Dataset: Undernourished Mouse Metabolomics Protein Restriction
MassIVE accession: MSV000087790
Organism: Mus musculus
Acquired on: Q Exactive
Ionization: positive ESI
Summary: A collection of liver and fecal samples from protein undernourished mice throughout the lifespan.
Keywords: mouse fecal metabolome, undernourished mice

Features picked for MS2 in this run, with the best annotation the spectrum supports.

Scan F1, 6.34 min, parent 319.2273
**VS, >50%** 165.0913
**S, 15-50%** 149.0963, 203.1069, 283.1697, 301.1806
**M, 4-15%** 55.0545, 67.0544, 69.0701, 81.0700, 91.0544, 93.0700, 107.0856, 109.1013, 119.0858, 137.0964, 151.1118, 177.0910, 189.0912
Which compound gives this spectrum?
Composition C20H31O3+; not identified further. Confidence 0.99.
Fragment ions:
- 55.0545 C4H7+
- 67.0544 C5H7+
- 69.0701 C5H9+
- 81.0700 C6H9+
- 91.0544 C7H7+
- 93.0700 C7H9+
- 107.0856 C8H11+
- 109.1013 C8H13+
- 119.0858 C9H11+
- 137.0964 C9H13O+ (C11H18O2 lost)
- 149.0963 C10H13O+ (C10H18O2 lost)
- 151.1118 C10H15O+ (C10H16O2 lost)
- 165.0913 C10H13O2+ (C10H18O lost)
- 177.0910 C11H13O2+ (C9H18O lost)
- 189.0912 C12H13O2+ (C8H18O lost)
- 203.1069 C13H15O2+ (C7H16O lost)
Ranked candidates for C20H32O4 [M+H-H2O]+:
- CC1(C(=O)O)CCCC2(C)C3CCC4CC3(CCC12)CC4(O)CO (0.24)
- other (0.76)

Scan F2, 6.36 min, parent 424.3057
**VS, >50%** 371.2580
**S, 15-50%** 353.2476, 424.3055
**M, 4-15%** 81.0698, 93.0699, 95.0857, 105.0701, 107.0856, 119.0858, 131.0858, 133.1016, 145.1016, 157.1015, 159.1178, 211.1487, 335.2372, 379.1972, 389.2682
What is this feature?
C24H38O5, [M+NH4]+: 3-Dehydrocholic acid or an isomer (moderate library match). C1(=O)CCC2(C)C(C1)CC(O)C1C2CC(O)C2(C)C(C(C)CCC(=O)O)CCC12.
Fragment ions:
- 81.0698 C6H9+
- 93.0699 C7H9+
- 95.0857 C7H11+
- 105.0701 C8H9+
- 107.0856 C8H11+
- 119.0858 C9H11+
- 131.0858 C10H11+
- 133.1016 C10H13+
- 145.1016 C11H13+
- 157.1015 C12H13+
- 159.1178 C12H15+
- 211.1487 C16H19+
- 335.2372 C24H31O+ (H11NO4 lost)
- 353.2476 C24H33O2+ (H9NO3 lost)
- 371.2580 C24H35O3+ (2 H2O + NH3 lost)
- 424.3055 precursor

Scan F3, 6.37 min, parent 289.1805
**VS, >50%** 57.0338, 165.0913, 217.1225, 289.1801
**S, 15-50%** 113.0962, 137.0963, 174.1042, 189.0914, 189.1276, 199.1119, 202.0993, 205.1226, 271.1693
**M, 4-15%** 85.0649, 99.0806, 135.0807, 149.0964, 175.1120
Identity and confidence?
Composition C18H25O3+; not identified further. Confidence 0.99.
Fragment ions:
- 57.0338 C3H5O+
- 85.0649 C5H9O+
- 99.0806 C6H11O+ (C12H14O2 lost)
- 113.0962 C7H13O+ (C11H12O2 lost)
- 135.0807 C9H11O+ (C9H14O2 lost)
- 137.0963 C9H13O+ (C9H12O2 lost)
- 149.0964 C10H13O+ (C8H12O2 lost)
- 165.0913 C10H13O2+ (C8H12O lost)
- 174.1042 C12H14O+•
- 175.1120 C12H15O+ (C6H10O2 lost)
- 189.0914 C12H13O2+ (C6H12O lost)
- 189.1276 C13H17O+ (C5H8O2 lost)
- 199.1119 C14H15O+ (C4H10O2 lost)
- 202.0993 C13H14O2+•
- 205.1226 C13H17O2+ (C5H8O lost)
- 217.1225 C14H17O2+ (C4H8O lost)
- 271.1693 C18H23O2+ (H2O lost)
- 289.1801 precursor

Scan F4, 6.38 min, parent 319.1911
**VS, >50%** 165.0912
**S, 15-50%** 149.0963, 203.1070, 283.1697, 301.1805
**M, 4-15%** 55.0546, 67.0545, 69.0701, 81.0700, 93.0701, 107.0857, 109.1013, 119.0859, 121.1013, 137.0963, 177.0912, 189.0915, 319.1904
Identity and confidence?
C19H27O4+; most likely C19H26O4 as [M+H]+. No structure assigned. Confidence 0.86.
Fragment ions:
- 55.0546 C4H7+
- 67.0545 C5H7+
- 69.0701 C5H9+
- 81.0700 C6H9+
- 93.0701 C7H9+
- 107.0857 C8H11+
- 109.1013 C8H13+
- 119.0859 C9H11+
- 121.1013 C9H13+ (C10H14O4 lost)
- 137.0963 C9H13O+ (C10H14O3 lost)
- 149.0963 C10H13O+ (C9H14O3 lost)
- 165.0912 C10H13O2+ (C9H14O2 lost)
- 177.0912 C11H13O2+ (C8H14O2 lost)
- 189.0915 C12H13O2+ (C7H14O2 lost)
- 203.1070 C13H15O2+ (C6H12O2 lost)
- 283.1697 C19H23O2+ (2 H2O lost)
- 301.1805 C19H25O3+ (H2O lost)
- 319.1904 precursor
Ranked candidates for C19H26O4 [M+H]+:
- Cc1c(C)c2c(c(C)c1O)C=CC(C)(CCCC(C)C(=O)O)O2 (in silico) (0.12)
- other (0.88)

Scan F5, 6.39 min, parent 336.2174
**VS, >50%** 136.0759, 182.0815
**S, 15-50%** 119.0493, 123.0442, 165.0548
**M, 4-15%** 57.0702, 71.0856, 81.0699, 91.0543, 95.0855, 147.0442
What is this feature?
Neutral formula C19H29NO4 ([M+H]+); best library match C10:0 N-Acyl Tyrosine, SMILES CCCCCCCCCC(=O)NC(Cc1ccc(O)cc1)C(=O)O.
Fragment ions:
- 57.0702 C4H9+ (*CCCC)
- 71.0856 C5H11+ (*CCCCC)
- 81.0699 C6H9+
- 91.0543 C7H7+ benzyl/tropylium
- 95.0855 C7H11+
- 119.0493 C8H7O+
- 123.0442 C7H7O2+
- 136.0759 C8H10NO+ tyrosine immonium
- 147.0442 C9H7O2+ (C10H23NO2 lost)
- 165.0548 C9H9O3+ (*C(Cc1ccc(O)cc1)C(=O)O)
- 182.0815 C9H12NO3+ (*NC(Cc1ccc(O)cc1)C(=O)O)

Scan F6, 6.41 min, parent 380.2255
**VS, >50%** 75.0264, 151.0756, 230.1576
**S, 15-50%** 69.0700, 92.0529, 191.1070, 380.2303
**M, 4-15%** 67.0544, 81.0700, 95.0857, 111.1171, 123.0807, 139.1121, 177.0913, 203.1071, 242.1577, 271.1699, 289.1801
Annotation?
C21H34NO3S+; most likely C21H33NO3S as [M+H]+. No structure assigned. Class: Benzopyrans. Confidence 0.98.
Fragment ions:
- 67.0544 C5H7+
- 69.0700 C5H9+
- 75.0264 C3H7S+
- 81.0700 C6H9+
- 92.0529 C3H10NS+
- 95.0857 C7H11+
- 111.1171 C8H15+
- 123.0807 C8H11O+
- 139.1121 C9H15O+
- 151.0756 C9H11O2+
- 177.0913 C11H13O2+
- 191.1070 C12H15O2+ (C9H19NOS lost)
- 203.1071 C13H15O2+ (C8H19NOS lost)
- 230.1576 C12H24NOS+ (C9H10O2 lost)
- 242.1577 C13H24NOS+ (C8H10O2 lost)
- 271.1699 C18H23O2+ (C3H11NOS lost)
- 289.1801 C18H25O3+ (C3H9NS lost)
- 380.2303 precursor
Ranked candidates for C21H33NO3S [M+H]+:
- CSCCNC(=O)C(C)CCCC1(C)CCc2cc(O)c(C)c(C)c2O1 (in silico) (0.21)
- other (0.79)

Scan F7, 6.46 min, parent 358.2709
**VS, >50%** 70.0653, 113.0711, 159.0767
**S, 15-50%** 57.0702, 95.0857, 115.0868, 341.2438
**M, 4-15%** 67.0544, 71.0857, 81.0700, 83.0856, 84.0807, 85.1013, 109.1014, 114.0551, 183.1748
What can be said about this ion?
Putatively Citrulline-C12:0 (C18H35N3O4, [M+H]+): CCCCCCCCCCCC(=O)NC(CCCNC(N)=O)C(=O)O Chain isomers are possible.
Fragment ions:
- 57.0702 C4H9+
- 67.0544 C5H7+
- 70.0653 C4H8N+
- 71.0857 C5H11+
- 81.0700 C6H9+
- 83.0856 C6H11+
- 85.1013 C6H13+
- 95.0857 C7H11+
- 109.1014 C8H13+
- 113.0711 C5H9N2O+
- 114.0551 C5H8NO2+
- 115.0868 C5H11N2O+
- 159.0767 C6H11N2O3+ (C12H25NO lost)
- 183.1748 C12H23O+ (C6H13N3O3 lost)

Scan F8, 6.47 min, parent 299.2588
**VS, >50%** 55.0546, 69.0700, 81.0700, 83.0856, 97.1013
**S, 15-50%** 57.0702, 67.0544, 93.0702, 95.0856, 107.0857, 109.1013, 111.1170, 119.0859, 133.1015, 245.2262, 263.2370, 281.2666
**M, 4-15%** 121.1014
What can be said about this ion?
Composition C18H35O3+; not identified further. Confidence 1.00.
Fragment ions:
- 55.0546 C4H7+
- 57.0702 C4H9+
- 67.0544 C5H7+
- 69.0700 C5H9+
- 81.0700 C6H9+
- 83.0856 C6H11+
- 93.0702 C7H9+
- 95.0856 C7H11+
- 97.1013 C7H13+
- 107.0857 C8H11+ (C10H24O3 lost)
- 109.1013 C8H13+ (C10H22O3 lost)
- 111.1170 C8H15+ (C10H20O3 lost)
- 119.0859 C9H11+ (C9H24O3 lost)
- 121.1014 C9H13+ (C9H22O3 lost)
- 133.1015 C10H13+ (C8H22O3 lost)
- 245.2262 C18H29+ (3 H2O lost)
- 263.2370 C18H31O+ (2 H2O lost)

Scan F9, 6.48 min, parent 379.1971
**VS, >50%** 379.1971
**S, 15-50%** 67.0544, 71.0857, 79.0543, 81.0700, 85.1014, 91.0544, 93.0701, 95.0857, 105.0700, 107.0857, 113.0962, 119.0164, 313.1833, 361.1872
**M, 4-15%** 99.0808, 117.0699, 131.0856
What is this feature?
The ion is best explained as C17H31O9+.
Fragment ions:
- 67.0544 C5H7+
- 71.0857 C5H11+
- 79.0543 C6H7+
- 81.0700 C6H9+
- 85.1014 C6H13+
- 91.0544 C7H7+
- 93.0701 C7H9+
- 95.0857 C7H11+
- 99.0808 C6H11O+
- 105.0700 C8H9+
- 107.0857 C8H11+
- 113.0962 C7H13O+
- 117.0699 C9H9+
- 131.0856 C10H11+
- 361.1872 C17H29O8+ (H2O lost)
- 379.1971 precursor

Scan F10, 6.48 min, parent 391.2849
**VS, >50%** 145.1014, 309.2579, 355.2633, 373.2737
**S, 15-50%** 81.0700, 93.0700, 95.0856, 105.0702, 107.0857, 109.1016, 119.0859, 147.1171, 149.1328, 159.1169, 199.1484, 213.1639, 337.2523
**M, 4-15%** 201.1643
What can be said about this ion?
C24H38O4, seen as [M+H]+. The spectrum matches 12-Ketolithocholic acid, CC(CCC(=O)O)C1CCC2C3CCC4CC(O)CCC4(C)C3CC(=O)C12C (MSI level 2). Isomers are not excluded.
Fragment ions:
- 81.0700 C6H9+
- 93.0700 C7H9+
- 95.0856 C7H11+
- 105.0702 C8H9+
- 107.0857 C8H11+
- 109.1016 C8H13+
- 119.0859 C9H11+
- 145.1014 C11H13+
- 147.1171 C11H15+
- 149.1328 C11H17+
- 159.1169 C12H15+
- 199.1484 C15H19+ (C9H20O4 lost)
- 201.1643 C15H21+ (C9H18O4 lost)
- 213.1639 C16H21+ (C8H18O4 lost)
- 309.2579 C23H33+ (CH6O4 lost)
- 337.2523 C24H33O+ (3 H2O lost)
- 355.2633 C24H35O2+ (2 H2O lost)
- 373.2737 C24H37O3+ (H2O lost)

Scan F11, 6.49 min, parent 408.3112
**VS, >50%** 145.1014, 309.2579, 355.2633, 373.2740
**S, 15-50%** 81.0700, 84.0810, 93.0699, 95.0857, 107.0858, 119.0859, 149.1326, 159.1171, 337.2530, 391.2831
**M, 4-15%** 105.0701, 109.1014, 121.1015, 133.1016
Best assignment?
Composition C24H42NO4+; not identified further. Class: Steroids and steroid derivatives. Confidence 1.00.
Fragment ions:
- 81.0700 C6H9+
- 93.0699 C7H9+
- 95.0857 C7H11+
- 105.0701 C8H9+
- 107.0858 C8H11+
- 109.1014 C8H13+
- 119.0859 C9H11+
- 121.1015 C9H13+
- 133.1016 C10H13+
- 145.1014 C11H13+
- 149.1326 C11H17+
- 159.1171 C12H15+
- 309.2579 C23H33+ (CH9NO4 lost)
- 337.2530 C24H33O+ (H9NO3 lost)
- 355.2633 C24H35O2+ (2 H2O + NH3 lost)
- 373.2740 C24H37O3+ (H2O + NH3 lost)
- 391.2831 C24H39O4+ (NH3 lost)

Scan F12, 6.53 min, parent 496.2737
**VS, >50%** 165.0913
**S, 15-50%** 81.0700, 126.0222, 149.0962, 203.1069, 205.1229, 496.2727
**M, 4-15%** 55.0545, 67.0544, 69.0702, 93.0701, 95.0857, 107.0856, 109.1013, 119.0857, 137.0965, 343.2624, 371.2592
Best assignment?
Tentative composition C26H42NO6S+. Confidence 0.70.
Fragment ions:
- 55.0545 C4H7+
- 67.0544 C5H7+
- 69.0702 C5H9+
- 81.0700 C6H9+
- 93.0701 C7H9+
- 95.0857 C7H11+
- 107.0856 C8H11+
- 109.1013 C8H13+
- 119.0857 C9H11+
- 126.0222 C2H8NO3S+
- 137.0965 C9H13O+
- 149.0962 C10H13O+
- 165.0913 C10H13O2+
- 203.1069 C13H15O2+
- 205.1229 C13H17O2+
- 343.2624 C23H35O2+ (C3H7NO4S lost)
- 371.2592 C24H35O3+ (C2H7NO3S lost)
- 496.2727 precursor

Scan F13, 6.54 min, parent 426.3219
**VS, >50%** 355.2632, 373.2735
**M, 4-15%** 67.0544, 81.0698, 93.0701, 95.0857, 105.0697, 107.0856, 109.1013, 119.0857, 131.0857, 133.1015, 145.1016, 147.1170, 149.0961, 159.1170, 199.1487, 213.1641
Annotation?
Putatively cholic acid (C24H40O5, [M+NH4]+): CC(CCC(=O)O)C1CCC2C3C(O)CC4CC(O)CCC4(C)C3CC(O)C12C A positional isomer or stereoisomer could give the same spectrum. Class: Lipids and lipid-like molecules > Steroids and steroid derivatives.
Fragment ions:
- 67.0544 C5H7+
- 81.0698 C6H9+
- 93.0701 C7H9+
- 95.0857 C7H11+
- 105.0697 C8H9+
- 107.0856 C8H11+
- 109.1013 C8H13+
- 119.0857 C9H11+
- 131.0857 C10H11+
- 133.1015 C10H13+
- 145.1016 C11H13+
- 147.1170 C11H15+
- 159.1170 C12H15+
- 199.1487 C15H19+
- 213.1641 C16H21+
- 355.2632 C24H35O2+ (H9NO3 lost)
- 373.2735 C24H37O3+ (2 H2O + NH3 lost)

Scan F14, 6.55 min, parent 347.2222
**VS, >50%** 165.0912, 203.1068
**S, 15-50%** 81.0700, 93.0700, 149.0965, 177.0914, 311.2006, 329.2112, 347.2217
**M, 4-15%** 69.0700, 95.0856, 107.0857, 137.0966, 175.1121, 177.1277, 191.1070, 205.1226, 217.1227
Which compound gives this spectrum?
Composition C21H31O4+; not identified further. Confidence 1.00.
Fragment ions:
- 69.0700 C5H9+
- 81.0700 C6H9+
- 93.0700 C7H9+
- 95.0856 C7H11+
- 107.0857 C8H11+
- 137.0966 C9H13O+
- 149.0965 C10H13O+ (C11H18O3 lost)
- 165.0912 C10H13O2+ (C11H18O2 lost)
- 175.1121 C12H15O+ (C9H16O3 lost)
- 177.0914 C11H13O2+ (C10H18O2 lost)
- 177.1277 C12H17O+ (C9H14O3 lost)
- 191.1070 C12H15O2+ (C9H16O2 lost)
- 203.1068 C13H15O2+ (C8H16O2 lost)
- 205.1226 C13H17O2+ (C8H14O2 lost)
- 217.1227 C14H17O2+ (C7H14O2 lost)
- 311.2006 C21H27O2+ (2 H2O lost)
- 329.2112 C21H29O3+ (H2O lost)
- 347.2217 precursor

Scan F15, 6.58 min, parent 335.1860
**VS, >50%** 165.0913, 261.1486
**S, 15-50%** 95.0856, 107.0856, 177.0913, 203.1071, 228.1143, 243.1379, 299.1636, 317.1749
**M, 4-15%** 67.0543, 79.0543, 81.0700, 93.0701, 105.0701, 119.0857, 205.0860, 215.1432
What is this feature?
Composition C19H27O5+; not identified further. Class: Benzopyrans. Confidence 0.99.
Fragment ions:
- 67.0543 C5H7+
- 79.0543 C6H7+
- 81.0700 C6H9+
- 93.0701 C7H9+
- 95.0856 C7H11+
- 105.0701 C8H9+
- 107.0856 C8H11+
- 119.0857 C9H11+
- 165.0913 C10H13O2+ (C9H14O3 lost)
- 177.0913 C11H13O2+ (C8H14O3 lost)
- 203.1071 C13H15O2+ (C6H12O3 lost)
- 205.0860 C12H13O3+ (C7H14O2 lost)
- 215.1432 C15H19O+ (C4H8O4 lost)
- 228.1143 C15H16O2+•
- 243.1379 C16H19O2+ (C3H8O3 lost)
- 261.1486 C16H21O3+ (C3H6O2 lost)
- 299.1636 C19H23O3+ (2 H2O lost)
- 317.1749 C19H25O4+ (H2O lost)

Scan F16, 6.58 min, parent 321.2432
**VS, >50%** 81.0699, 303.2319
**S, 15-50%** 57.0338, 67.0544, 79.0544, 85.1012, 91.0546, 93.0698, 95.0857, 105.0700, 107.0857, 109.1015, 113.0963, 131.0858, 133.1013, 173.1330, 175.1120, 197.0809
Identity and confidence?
C20H33O3+; most likely C20H32O3 as [M+H]+. No structure assigned. Confidence 0.74.
Fragment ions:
- 57.0338 C3H5O+
- 67.0544 C5H7+
- 79.0544 C6H7+
- 81.0699 C6H9+
- 85.1012 C6H13+
- 91.0546 C7H7+
- 93.0698 C7H9+
- 95.0857 C7H11+
- 105.0700 C8H9+
- 107.0857 C8H11+
- 109.1015 C8H13+
- 113.0963 C7H13O+
- 131.0858 C10H11+ (C10H22O3 lost)
- 133.1013 C10H13+ (C10H20O3 lost)
- 173.1330 C13H17+ (C7H16O3 lost)
- 175.1120 C12H15O+ (C8H18O2 lost)
- 303.2319 C20H31O2+ (H2O lost)

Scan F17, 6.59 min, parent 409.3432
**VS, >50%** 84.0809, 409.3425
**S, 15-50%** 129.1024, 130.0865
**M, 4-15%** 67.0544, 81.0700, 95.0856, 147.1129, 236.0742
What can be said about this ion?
C24H45N2O3+; most likely C24H44N2O3 as [M+H]+. No structure assigned. Class: Carboxylic acids and derivatives. Confidence 0.98.
Fragment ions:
- 67.0544 C5H7+
- 81.0700 C6H9+
- 84.0809 C5H10N+
- 95.0856 C7H11+
- 129.1024 C6H13N2O+
- 130.0865 C6H12NO2+
- 147.1129 C6H15N2O2+
- 409.3425 precursor

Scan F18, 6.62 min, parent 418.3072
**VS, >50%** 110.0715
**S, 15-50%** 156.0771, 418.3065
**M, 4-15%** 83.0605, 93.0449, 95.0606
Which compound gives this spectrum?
C24H40N3O3+; most likely C24H39N3O3 as [M+H]+. No structure assigned. Class: Carboxylic acids and derivatives. Confidence 0.99.
Fragment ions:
- 83.0605 C4H7N2+
- 93.0449 C5H5N2+
- 95.0606 C5H7N2+
- 110.0715 C5H8N3+
- 156.0771 C6H10N3O2+
- 418.3065 precursor

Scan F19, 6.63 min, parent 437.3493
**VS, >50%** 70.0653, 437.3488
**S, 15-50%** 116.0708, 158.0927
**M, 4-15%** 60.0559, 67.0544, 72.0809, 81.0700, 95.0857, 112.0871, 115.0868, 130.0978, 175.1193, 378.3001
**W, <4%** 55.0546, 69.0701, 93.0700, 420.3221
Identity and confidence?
C24H45N4O3+; most likely C24H44N4O3 as [M+H]+. No structure assigned. Class: Carboxylic acids and derivatives. Confidence 0.98.
Fragment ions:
- 55.0546 C4H7+
- 67.0544 C5H7+
- 69.0701 C5H9+
- 70.0653 C4H8N+
- 72.0809 C4H10N+
- 81.0700 C6H9+
- 93.0700 C7H9+
- 95.0857 C7H11+
- 112.0871 C5H10N3+
- 115.0868 C5H11N2O+
- 116.0708 C5H10NO2+
- 130.0978 C5H12N3O+
- 158.0927 C6H12N3O2+
- 175.1193 C6H15N4O2+
- 378.3001 C23H40NO3+ (CH5N3 lost)
- 420.3221 C24H42N3O3+ (NH3 lost)
- 437.3488 precursor

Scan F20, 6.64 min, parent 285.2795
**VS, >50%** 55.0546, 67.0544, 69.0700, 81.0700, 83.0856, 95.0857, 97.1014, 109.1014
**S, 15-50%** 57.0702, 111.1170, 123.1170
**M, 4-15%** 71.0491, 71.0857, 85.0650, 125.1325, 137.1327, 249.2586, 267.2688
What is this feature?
Composition C18H37O2+; not identified further. Class: Fatty Acyls. Confidence 1.00.
Fragment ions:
- 55.0546 C4H7+
- 57.0702 C4H9+
- 67.0544 C5H7+
- 69.0700 C5H9+
- 71.0491 C4H7O+
- 71.0857 C5H11+
- 81.0700 C6H9+
- 83.0856 C6H11+
- 85.0650 C5H9O+
- 95.0857 C7H11+ (C11H26O2 lost)
- 97.1014 C7H13+ (C11H24O2 lost)
- 109.1014 C8H13+ (C10H24O2 lost)
- 111.1170 C8H15+ (C10H22O2 lost)
- 123.1170 C9H15+ (C9H22O2 lost)
- 125.1325 C9H17+ (C9H20O2 lost)
- 137.1327 C10H17+ (C8H20O2 lost)
- 249.2586 C18H33+ (2 H2O lost)
- 267.2688 C18H35O+ (H2O lost)

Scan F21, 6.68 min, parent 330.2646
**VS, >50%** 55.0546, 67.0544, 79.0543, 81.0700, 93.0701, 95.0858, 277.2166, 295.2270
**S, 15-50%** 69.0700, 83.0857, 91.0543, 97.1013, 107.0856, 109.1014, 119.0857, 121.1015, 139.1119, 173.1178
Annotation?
C18H36NO4+; most likely C18H32O4 as [M+NH4]+. No structure assigned. Confidence 0.99.
Fragment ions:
- 55.0546 C4H7+
- 67.0544 C5H7+
- 69.0700 C5H9+
- 79.0543 C6H7+
- 81.0700 C6H9+
- 83.0857 C6H11+
- 91.0543 C7H7+
- 93.0701 C7H9+
- 95.0858 C7H11+
- 97.1013 C7H13+
- 107.0856 C8H11+
- 109.1014 C8H13+
- 119.0857 C9H11+
- 121.1015 C9H13+
- 139.1119 C9H15O+ (C9H21NO3 lost)
- 173.1178 C9H17O3+ (C9H19NO lost)
- 277.2166 C18H29O2+ (2 H2O + NH3 lost)
- 295.2270 C18H31O3+ (H2O + NH3 lost)

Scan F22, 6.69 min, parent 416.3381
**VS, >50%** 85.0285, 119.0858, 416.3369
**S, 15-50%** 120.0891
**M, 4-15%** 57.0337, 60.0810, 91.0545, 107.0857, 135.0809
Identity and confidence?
CAR 16:0;O, C23H45NO5, [M+H]+; acylcarnitine by its class-specific fragments.
Fragment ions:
- 57.0337 C3H5O+
- 60.0810 C3H10N+
- 85.0285 C4H5O2+
- 91.0545 C7H7+
- 107.0857 C8H11+
- 119.0858 C9H11+
- 135.0809 C9H11O+
- 416.3369 precursor

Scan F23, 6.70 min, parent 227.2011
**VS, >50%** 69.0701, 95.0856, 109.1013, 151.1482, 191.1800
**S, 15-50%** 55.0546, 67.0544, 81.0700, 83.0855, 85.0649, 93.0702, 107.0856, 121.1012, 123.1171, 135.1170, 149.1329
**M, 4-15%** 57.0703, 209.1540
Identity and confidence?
C14H27O2+; most likely C14H26O2 as [M+H]+. No structure assigned. Confidence 0.94.
Fragment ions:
- 55.0546 C4H7+ (C10H20O2 lost)
- 57.0703 C4H9+ (C10H18O2 lost)
- 67.0544 C5H7+ (C9H20O2 lost)
- 69.0701 C5H9+ (C9H18O2 lost)
- 81.0700 C6H9+ (C8H18O2 lost)
- 83.0855 C6H11+ (C8H16O2 lost)
- 85.0649 C5H9O+ (C9H18O lost)
- 93.0702 C7H9+ (C7H18O2 lost)
- 95.0856 C7H11+ (C7H16O2 lost)
- 107.0856 C8H11+ (C6H16O2 lost)
- 109.1013 C8H13+ (C6H14O2 lost)
- 121.1012 C9H13+ (C5H14O2 lost)
- 123.1171 C9H15+ (C5H12O2 lost)
- 149.1329 C11H17+ (C3H10O2 lost)
- 151.1482 C11H19+ (C3H8O2 lost)
- 191.1800 C14H23+ (2 H2O lost)

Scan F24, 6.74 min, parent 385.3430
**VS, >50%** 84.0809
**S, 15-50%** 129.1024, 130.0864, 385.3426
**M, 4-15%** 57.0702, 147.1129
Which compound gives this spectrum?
C22H44N2O3, seen as [M+H]+. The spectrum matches Lys-C16:0, C(CCCCCCCCCC)CCCCC(=O)NC(CCCCN)C(=O)O (MSI level 2). Alternative with the same formula: CCCCCCCCCCCCCCCC(=O)NCCCCC(N)C(=O)O. (Organic acids and derivatives > Carboxylic acids and derivatives).
Fragment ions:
- 57.0702 C4H9+
- 84.0809 C5H10N+
- 129.1024 C6H13N2O+
- 130.0864 C6H12NO2+
- 147.1129 C6H15N2O2+
- 385.3426 precursor

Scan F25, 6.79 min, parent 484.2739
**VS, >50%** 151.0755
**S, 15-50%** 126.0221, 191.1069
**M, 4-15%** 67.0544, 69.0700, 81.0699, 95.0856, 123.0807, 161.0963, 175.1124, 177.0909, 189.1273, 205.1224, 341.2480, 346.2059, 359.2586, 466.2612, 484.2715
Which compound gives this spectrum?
C25H42NO6S+; most likely C25H41NO6S as [M+H]+. No structure assigned. Class: Prenol lipids. Confidence 0.97.
Fragment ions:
- 67.0544 C5H7+
- 69.0700 C5H9+
- 81.0699 C6H9+
- 95.0856 C7H11+
- 123.0807 C8H11O+
- 126.0221 C2H8NO3S+
- 151.0755 C9H11O2+
- 161.0963 C11H13O+
- 175.1124 C12H15O+
- 177.0909 C11H13O2+
- 189.1273 C13H17O+
- 191.1069 C12H15O2+
- 205.1224 C13H17O2+
- 341.2480 C23H33O2+ (C2H9NO4S lost)
- 346.2059 C17H32NO4S+ (C8H10O2 lost)
- 359.2586 C23H35O3+ (C2H7NO3S lost)
- 466.2612 C25H40NO5S+ (H2O lost)
- 484.2715 precursor
Ranked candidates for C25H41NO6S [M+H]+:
- Cc1c(O)cc2c(c1C)OC(C)(CCCC(C)CCCC(C)C(=O)NCCS(=O)(=O)O)CC2 (in silico) (0.20)
- other (0.80)

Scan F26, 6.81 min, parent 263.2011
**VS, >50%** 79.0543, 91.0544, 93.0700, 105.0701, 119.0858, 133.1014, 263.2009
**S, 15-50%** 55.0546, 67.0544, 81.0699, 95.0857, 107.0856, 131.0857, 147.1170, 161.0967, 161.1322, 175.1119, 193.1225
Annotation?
Composition C17H27O2+; not identified further. Confidence 1.00.
Fragment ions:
- 55.0546 C4H7+
- 67.0544 C5H7+ (C12H20O2 lost)
- 79.0543 C6H7+ (C11H20O2 lost)
- 81.0699 C6H9+ (C11H18O2 lost)
- 91.0544 C7H7+ (C10H20O2 lost)
- 93.0700 C7H9+ (C10H18O2 lost)
- 95.0857 C7H11+ (C10H16O2 lost)
- 105.0701 C8H9+ (C9H18O2 lost)
- 107.0856 C8H11+ (C9H16O2 lost)
- 119.0858 C9H11+ (C8H16O2 lost)
- 131.0857 C10H11+ (C7H16O2 lost)
- 133.1014 C10H13+ (C7H14O2 lost)
- 147.1170 C11H15+ (C6H12O2 lost)
- 161.0967 C11H13O+ (C6H14O lost)
- 161.1322 C12H17+ (C5H10O2 lost)
- 175.1119 C12H15O+ (C5H12O lost)
- 193.1225 C12H17O2+ (C5H10 lost)
- 263.2009 precursor

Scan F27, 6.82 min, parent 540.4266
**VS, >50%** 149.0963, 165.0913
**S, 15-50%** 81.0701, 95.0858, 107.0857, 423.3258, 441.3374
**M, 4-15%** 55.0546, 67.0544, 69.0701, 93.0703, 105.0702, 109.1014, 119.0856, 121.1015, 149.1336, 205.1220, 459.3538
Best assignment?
Composition C31H58NO6+; not identified further. Confidence 0.95.
Fragment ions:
- 55.0546 C4H7+
- 67.0544 C5H7+
- 69.0701 C5H9+
- 81.0701 C6H9+
- 93.0703 C7H9+
- 95.0858 C7H11+
- 105.0702 C8H9+
- 107.0857 C8H11+
- 109.1014 C8H13+
- 119.0856 C9H11+
- 121.1015 C9H13+
- 149.0963 C10H13O+
- 149.1336 C11H17+
- 165.0913 C10H13O2+
- 205.1220 C13H17O2+
- 423.3258 C29H43O2+ (C2H15NO4 lost)
- 441.3374 C29H45O3+ (C2H13NO3 lost)

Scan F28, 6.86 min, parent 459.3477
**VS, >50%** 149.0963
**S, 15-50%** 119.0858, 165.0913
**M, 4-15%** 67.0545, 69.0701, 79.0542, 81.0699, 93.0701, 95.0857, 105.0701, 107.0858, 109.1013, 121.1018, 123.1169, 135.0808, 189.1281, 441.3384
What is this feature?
Tentative composition C29H47O4+. Confidence 0.89.
Fragment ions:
- 67.0545 C5H7+
- 69.0701 C5H9+
- 79.0542 C6H7+
- 81.0699 C6H9+
- 93.0701 C7H9+
- 95.0857 C7H11+
- 105.0701 C8H9+
- 107.0858 C8H11+
- 109.1013 C8H13+
- 119.0858 C9H11+
- 121.1018 C9H13+
- 123.1169 C9H15+
- 135.0808 C9H11O+
- 149.0963 C10H13O+
- 165.0913 C10H13O2+
- 189.1281 C13H17O+
- 441.3384 C29H45O3+ (H2O lost)

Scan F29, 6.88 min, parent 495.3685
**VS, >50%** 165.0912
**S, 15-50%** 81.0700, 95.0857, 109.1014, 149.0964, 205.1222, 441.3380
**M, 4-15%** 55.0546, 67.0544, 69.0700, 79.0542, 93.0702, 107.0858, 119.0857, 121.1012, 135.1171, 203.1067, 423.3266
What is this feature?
C29H51O6+; most likely C29H50O6 as [M+H]+. No structure assigned. Class: Prenol lipids. Confidence 0.93.
Fragment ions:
- 55.0546 C4H7+
- 67.0544 C5H7+
- 69.0700 C5H9+
- 79.0542 C6H7+
- 81.0700 C6H9+
- 93.0702 C7H9+
- 95.0857 C7H11+
- 107.0858 C8H11+
- 109.1014 C8H13+
- 119.0857 C9H11+
- 121.1012 C9H13+
- 135.1171 C10H15+
- 149.0964 C10H13O+
- 165.0912 C10H13O2+
- 203.1067 C13H15O2+
- 205.1222 C13H17O2+
- 423.3266 C29H43O2+ (H8O4 lost)
- 441.3380 C29H45O3+ (3 H2O lost)
